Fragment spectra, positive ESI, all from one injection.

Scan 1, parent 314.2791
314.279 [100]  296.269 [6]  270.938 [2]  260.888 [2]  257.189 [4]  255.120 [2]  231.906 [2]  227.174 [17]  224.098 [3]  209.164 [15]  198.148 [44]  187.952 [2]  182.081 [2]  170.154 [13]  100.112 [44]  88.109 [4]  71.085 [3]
Likely formula C17H35N3O2 ([M+H]+, ion C17H36N3O2+). Confidence 0.95. Retention time: 535 s.
Annotated peaks: 314.279 precursor; 296.269 C17H34N3O+ (loss of H2O); 227.174 C12H23N2O2+ (loss of C5H13N); 198.148 C11H20NO2+ (loss of C6H16N2); 170.154 C10H20NO+ (loss of C7H16N2O); 100.112 C6H14N+; 71.085 C5H11+
Candidates for C17H35N3O2 [M+H]+, with the chance of each: CCCCCNC(=O)CCCCC(=O)NCCCCCCN (in silico): 20%; other: 80%

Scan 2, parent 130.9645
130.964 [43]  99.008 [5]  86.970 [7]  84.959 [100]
Not annotated. Retention time: 557 s.

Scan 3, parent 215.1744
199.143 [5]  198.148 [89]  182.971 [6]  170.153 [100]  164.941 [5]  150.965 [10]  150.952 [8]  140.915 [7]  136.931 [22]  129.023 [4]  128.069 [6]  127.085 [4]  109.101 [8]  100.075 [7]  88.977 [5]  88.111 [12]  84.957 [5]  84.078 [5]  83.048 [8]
Likely formula C11H22N2O2 ([M+H]+, ion C11H23N2O2+). Likely class: Fatty Acyls. Confidence 0.93. Retention time: 570 s.
Annotated peaks: 199.143 C10H19N2O2+ (loss of CH4); 198.148 C11H20NO2+ (loss of NH3); 170.153 C10H20NO+ (loss of CH3NO); 128.069 C6H10NO2+ (loss of C5H13N); 127.085 C6H11N2O+ (loss of C5H12O); 109.101 C8H13+ (loss of C3H10N2O2); 100.075 C5H10NO+ (loss of C6H13NO); 88.111 C5H14N+ (loss of C6H9NO2); 83.048 C5H7O+ (loss of C6H16N2O)
Candidates for C11H22N2O2 [M+H]+, with the chance of each: N'-pentylhexanediamide, CCCCCNC(=O)CCCCC(N)=O: 38%; CCC(C)CNC(=O)CCCCC(N)=O (in silico): 7%; N'-(3-methylbutyl)hexanediamide, CC(C)CCNC(=O)CCCCC(N)=O: 4%; other: 51%

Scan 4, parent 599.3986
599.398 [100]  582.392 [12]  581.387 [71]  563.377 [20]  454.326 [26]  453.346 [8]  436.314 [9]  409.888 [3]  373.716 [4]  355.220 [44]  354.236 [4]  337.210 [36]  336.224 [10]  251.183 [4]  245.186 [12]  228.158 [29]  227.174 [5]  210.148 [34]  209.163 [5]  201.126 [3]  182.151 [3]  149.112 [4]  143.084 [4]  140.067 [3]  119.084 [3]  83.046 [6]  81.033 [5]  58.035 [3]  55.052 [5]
Likely formula C30H54N4O8 ([M+H]+, ion C30H55N4O8+). Confidence 0.94. Retention time: 628 s.
Annotated peaks: 599.398 precursor; 581.387 C30H53N4O7+ (loss of H2O); 563.377 C30H51N4O6+ (loss of 2 H2O); 453.346 C29H45N2O2+ (loss of CH10N2O6); 436.314 C24H42N3O4+ (loss of C6H13NO4); 355.220 C18H31N2O5+; 354.236 C18H32N3O4+; 337.210 C18H29N2O4+; 251.183 C12H27O5+; 245.186 C12H25N2O3+; 228.158 C12H22NO3+; 227.174 C12H23N2O2+; 210.148 C12H20NO2+; 209.163 C12H21N2O+; 201.126 C14H17O+; 143.084 C11H11+; 119.084 C9H11+; 81.033 C5H5O+
Candidates for C30H54N4O8 [M+H]+, with the chance of each: O=C(O)CCCCC(=O)NCCCCCCNC(=O)CCCCC(=O)NCCCCCCNC(=O)CCCCC(=O)O (in silico): 10%; other: 90%

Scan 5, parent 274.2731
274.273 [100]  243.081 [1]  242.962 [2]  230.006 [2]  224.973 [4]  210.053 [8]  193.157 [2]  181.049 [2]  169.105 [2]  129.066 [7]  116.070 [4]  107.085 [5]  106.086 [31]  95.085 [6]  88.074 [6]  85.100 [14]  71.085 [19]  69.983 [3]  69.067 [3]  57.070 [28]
Likely formula C16H35NO2 ([M+H]+, ion C16H36NO2+). Confidence 0.90. Retention time: 785 s.
Annotated peaks: 274.273 precursor; 107.085 C8H11+ (loss of C8H25NO2); 106.086 C4H12NO2+ (loss of C12H24); 95.085 C7H11+ (loss of C9H25NO2); 85.100 C6H13+ (loss of C10H23NO2); 71.085 C5H11+; 57.070 C4H9+
Candidates, with the chance of each: Palmitic acid, CCCCCCCCCCCCCCCC(=O)O as [M+NH4]+: 10%; Lauryldiethanolamine, CCCCCCCCCCCCN(CCO)CCO as [M+H]+: 8%; Methyl pentadecanoate, CCCCCCCCCCCCCCC(=O)OC as [M+NH4]+: 6%; other: 76%

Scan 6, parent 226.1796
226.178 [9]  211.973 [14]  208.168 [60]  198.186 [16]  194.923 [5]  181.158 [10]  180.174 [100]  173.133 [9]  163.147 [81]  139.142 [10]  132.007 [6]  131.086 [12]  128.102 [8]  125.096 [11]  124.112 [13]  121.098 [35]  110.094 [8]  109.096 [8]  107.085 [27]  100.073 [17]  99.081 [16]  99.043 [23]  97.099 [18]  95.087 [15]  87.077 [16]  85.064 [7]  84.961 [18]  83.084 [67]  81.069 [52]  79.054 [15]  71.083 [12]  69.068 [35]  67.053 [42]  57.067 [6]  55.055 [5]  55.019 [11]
Ion formula C13H24NO2+; adduct and structure open. Confidence 1.00. Retention time: 790 s.
Annotated peaks: 226.178 precursor; 208.168 C13H22NO+ (loss of H2O); 181.158 C12H21O+ (loss of CH3NO); 180.174 C12H22N+ (loss of CH2O2); 163.147 C12H19+ (loss of CH5NO2); 125.096 C8H13O+ (loss of C5H11NO); 124.112 C8H14N+ (loss of C5H10O2); 107.085 C8H11+ (loss of C5H13NO2); 99.081 C6H11O+ (loss of C7H13NO); 99.043 C5H7O2+ (loss of C8H17N); 85.064 C5H9O+ (loss of C8H15NO); 83.084 C6H11+ (loss of C7H13NO2); 81.069 C6H9+ (loss of C7H15NO2); 79.054 C6H7+ (loss of C7H17NO2); 67.053 C5H7+ (loss of C8H17NO2); 55.055 C4H7+ (loss of C9H17NO2)

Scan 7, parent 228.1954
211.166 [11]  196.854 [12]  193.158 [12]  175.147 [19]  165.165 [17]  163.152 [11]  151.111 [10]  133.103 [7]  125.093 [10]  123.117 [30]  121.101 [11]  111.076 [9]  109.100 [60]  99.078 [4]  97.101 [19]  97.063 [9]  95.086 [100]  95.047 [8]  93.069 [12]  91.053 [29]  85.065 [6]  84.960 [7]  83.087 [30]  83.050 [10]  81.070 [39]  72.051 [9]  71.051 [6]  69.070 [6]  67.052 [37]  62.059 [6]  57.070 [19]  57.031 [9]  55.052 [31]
Ion formula C13H26NO2+; adduct and structure open. Confidence 0.99. Retention time: 794 s.
Annotated peaks: 193.158 C13H21O+ (loss of H2O + NH3); 175.147 C13H19+ (loss of 2 H2O + NH3); 151.111 C10H15O+ (loss of C3H11NO); 123.117 C9H15+ (loss of C4H11NO2); 121.101 C9H13+ (loss of C4H13NO2); 109.100 C8H13+ (loss of C5H13NO2); 97.101 C7H13+ (loss of C6H13NO2); 95.086 C7H11+ (loss of C6H15NO2); 93.069 C7H9+ (loss of C6H17NO2); 91.053 C7H7+ (loss of C6H19NO2); 81.070 C6H9+ (loss of C7H17NO2); 69.070 C5H9+ (loss of C8H17NO2); 57.070 C4H9+ (loss of C9H17NO2)

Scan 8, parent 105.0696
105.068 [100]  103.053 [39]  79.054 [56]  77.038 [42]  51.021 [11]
Ion formula C8H9+; adduct and structure open. Confidence 1.00. Retention time: 799 s.
Annotated peaks: 79.054 C6H7+ (loss of C2H2); 77.038 C6H5+ (loss of C2H4)

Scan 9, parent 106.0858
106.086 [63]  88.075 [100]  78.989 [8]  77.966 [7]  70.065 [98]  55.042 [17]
C4H11NO2, seen as [M+H]+; assigned to Diethanolamine, OCCNCCO. Likely class: Organonitrogen compounds. Confidence 0.94. Retention time: 822 s.
Annotated peaks: 106.086 precursor; 88.075 C4H10NO+ (loss of H2O); 70.065 C4H8N+ (loss of 2 H2O)
Candidates for C4H11NO2 [M+H]+, with the chance of each: Diethanolamine, OCCNCCO: 94%; other: 6%

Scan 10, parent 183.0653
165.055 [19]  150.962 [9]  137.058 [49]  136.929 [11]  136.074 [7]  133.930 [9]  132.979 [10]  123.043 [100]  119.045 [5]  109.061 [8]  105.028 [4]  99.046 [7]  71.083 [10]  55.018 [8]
Likely formula C9H10O4 ([M+H]+, ion C9H11O4+). Confidence 0.97. Retention time: 833 s.
Annotated peaks: 137.058 C8H9O2+ (loss of CH2O2); 123.043 C7H7O2+ (loss of C2H4O2); 55.018 C3H3O+ (loss of C6H8O3)
Candidates for C9H10O4 [M+H]+, with the chance of each: 4-(2,3-dihydroxyprop-1-enyl)benzene-1,2-diol, OCC(O)=Cc1ccc(O)c(O)c1: 11%; Dihydrocaffeic acid, O=C(O)CCc1ccc(O)c(O)c1: 5%; other: 84%

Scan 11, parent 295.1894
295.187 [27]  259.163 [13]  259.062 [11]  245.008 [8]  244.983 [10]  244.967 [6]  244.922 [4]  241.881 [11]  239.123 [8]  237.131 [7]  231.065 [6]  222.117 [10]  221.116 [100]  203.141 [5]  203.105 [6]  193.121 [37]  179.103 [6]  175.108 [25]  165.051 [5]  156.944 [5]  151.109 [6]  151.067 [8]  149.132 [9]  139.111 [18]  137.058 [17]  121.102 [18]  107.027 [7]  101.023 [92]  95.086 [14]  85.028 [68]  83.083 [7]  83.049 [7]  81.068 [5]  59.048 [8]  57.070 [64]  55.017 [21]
Likely formula C17H26O4 ([M+H]+, ion C17H27O4+). Confidence 0.84. Retention time: 838 s.
Annotated peaks: 295.187 precursor; 221.116 C13H17O3+ (loss of C4H10O); 203.141 C14H19O+ (loss of C3H8O3); 193.121 C12H17O2+ (loss of C5H10O2); 149.132 C11H17+ (loss of C6H10O4); 139.111 C9H15O+ (loss of C8H12O3); 101.023 C4H5O3+ (loss of C13H22O); 95.086 C7H11+; 85.028 C4H5O2+; 83.049 C5H7O+; 59.048 C3H7O+; 57.070 C4H9+; 55.017 C3H3O+

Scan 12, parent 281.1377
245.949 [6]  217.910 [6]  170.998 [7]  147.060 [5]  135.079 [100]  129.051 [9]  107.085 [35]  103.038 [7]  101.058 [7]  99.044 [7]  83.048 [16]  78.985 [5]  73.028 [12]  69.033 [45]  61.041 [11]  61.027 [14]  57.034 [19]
Ion formula C15H21O5+; adduct and structure open. Confidence 1.00. Retention time: 864 s.
Annotated peaks: 135.079 C9H11O+ (loss of C6H10O4); 107.085 C8H11+ (loss of C7H10O5); 103.038 C4H7O3+ (loss of C11H14O2); 99.044 C5H7O2+ (loss of C10H14O3); 83.048 C5H7O+ (loss of C10H14O4); 73.028 C3H5O2+; 69.033 C4H5O+; 57.034 C3H5O+
Candidates for C15H22O6 [M+H-H2O]+, with the chance of each: Cc1ccc(C2OC(CO)C(O)C(C(O)CO)O2)cc1C: 27%; Cc1ccc(C2OCC(O)C(C(O)C(O)CO)O2)cc1C: 9%; Cc1ccc(C2OCC(O)C(C(O)C(O)CO)O2)c(C)c1: 7%; other: 57%

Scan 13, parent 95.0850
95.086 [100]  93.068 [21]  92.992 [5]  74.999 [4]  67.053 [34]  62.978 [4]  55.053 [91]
Ion formula C7H11+; adduct and structure open. Confidence 1.00. Retention time: 883 s.
Annotated peaks: 95.086 precursor; 67.053 C5H7+ (loss of C2H4); 55.053 C4H7+ (loss of C3H4)

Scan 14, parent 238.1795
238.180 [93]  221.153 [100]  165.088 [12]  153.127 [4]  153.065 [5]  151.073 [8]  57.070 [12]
Ion formula C14H24NO2+; adduct and structure open. Confidence 0.99. Retention time: 886 s.
Annotated peaks: 238.180 precursor; 221.153 C14H21O2+ (loss of NH3); 153.127 C10H17O+ (loss of C4H7NO); 57.070 C4H9+ (loss of C10H15NO2)

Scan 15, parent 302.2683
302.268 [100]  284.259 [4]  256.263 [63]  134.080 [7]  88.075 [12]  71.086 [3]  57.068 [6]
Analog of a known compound (CCCCCCCCCCCCNC(CO)C(=O)O); mass difference +28.0313, +C2H4. Ion C17H36NO3+, neutral C17H35NO3. Most simply C2H4 more (chain two carbons longer, or two methyls), position undetermined. The link is tentative. Retention time: 899 s.
Annotated peaks: 302.268 precursor; 284.259 C17H34NO2+ (loss of H2O); 256.263 C16H34NO+ (loss of CH2O2); 134.080 C5H12NO3+ (loss of C12H24); 88.075 C4H10NO+; 71.086 C5H11+

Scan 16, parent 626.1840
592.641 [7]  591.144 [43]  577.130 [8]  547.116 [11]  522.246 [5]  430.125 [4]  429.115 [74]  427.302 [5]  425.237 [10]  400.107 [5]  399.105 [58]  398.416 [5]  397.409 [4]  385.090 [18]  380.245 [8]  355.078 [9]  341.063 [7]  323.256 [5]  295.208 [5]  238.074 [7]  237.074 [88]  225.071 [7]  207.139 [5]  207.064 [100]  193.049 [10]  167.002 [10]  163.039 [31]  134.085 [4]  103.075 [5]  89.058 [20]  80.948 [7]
Likely formula C31H28O13 ([M+NH4]+, ion C31H32NO13+). Confidence 0.91. Retention time: 930 s.
Annotated peaks: 591.144 C31H27O12+ (loss of H2O + NH3); 577.130 C30H25O12+ (loss of CH7NO); 430.125 C25H20NO6+ (loss of C6H12O7); 429.115 C22H21O9+ (loss of C9H11NO4); 399.105 C21H19O8+; 385.090 C20H17O8+; 355.078 C19H15O7+; 341.063 C18H13O7+; 237.074 C12H13O5+; 207.064 C11H11O4+; 193.049 C10H9O4+; 163.039 C9H7O3+; 103.075 C5H11O2+
Candidates for C31H28O13 [M+NH4]+, with the chance of each: COC(=O)c1ccc(C(=O)OCCOC(=O)c2ccc(C(=O)OCCOC(=O)c3ccc(C(=O)OCCO)cc3)cc2)cc1 (in silico): 15%; other: 85%

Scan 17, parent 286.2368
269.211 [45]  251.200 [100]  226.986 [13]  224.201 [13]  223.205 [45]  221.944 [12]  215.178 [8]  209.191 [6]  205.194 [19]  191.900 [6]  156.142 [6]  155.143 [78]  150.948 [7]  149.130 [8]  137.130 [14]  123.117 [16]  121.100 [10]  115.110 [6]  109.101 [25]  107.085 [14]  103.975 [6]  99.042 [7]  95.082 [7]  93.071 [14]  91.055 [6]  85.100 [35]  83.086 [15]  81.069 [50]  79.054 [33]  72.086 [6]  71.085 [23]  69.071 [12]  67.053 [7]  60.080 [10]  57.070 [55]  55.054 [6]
Likely formula C16H28O3 ([M+NH4]+, ion C16H32NO3+). Confidence 0.92. Retention time: 939 s.
Annotated peaks: 269.211 C16H29O3+ (loss of NH3); 251.200 C16H27O2+ (loss of H2O + NH3); 224.201 C14H26NO+ (loss of C2H6O2); 223.205 C15H27O+ (loss of CH5NO2); 215.178 C16H23+ (loss of H9NO3); 205.194 C15H25+ (loss of CH7NO3); 155.143 C10H19O+ (loss of C6H13NO2); 123.117 C9H15+ (loss of C7H17NO3); 121.100 C9H13+ (loss of C7H19NO3); 109.101 C8H13+ (loss of C8H19NO3); 107.085 C8H11+ (loss of C8H21NO3); 91.055 C7H7+ (loss of C9H25NO3); 85.100 C6H13+; 83.086 C6H11+; 81.069 C6H9+; 79.054 C6H7+; 71.085 C5H11+; 67.053 C5H7+; 57.070 C4H9+; 55.054 C4H7+

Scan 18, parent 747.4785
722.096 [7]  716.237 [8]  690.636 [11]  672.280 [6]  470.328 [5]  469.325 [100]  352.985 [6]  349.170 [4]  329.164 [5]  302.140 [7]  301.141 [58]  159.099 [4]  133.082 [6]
No annotation. Retention time: 951 s.

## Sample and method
Organism: Mus musculus
MS platform: 6545 Q-TOF LC/MS
Sample metadata: health: ARDS model; treatment: sham (no EV treatment); material: bronchoalveolar lavage fluid; latitude and longitude as deposited: 40.00 N, 83.02 W; extract: chloroform-methanol-water (1:3:1)
Title: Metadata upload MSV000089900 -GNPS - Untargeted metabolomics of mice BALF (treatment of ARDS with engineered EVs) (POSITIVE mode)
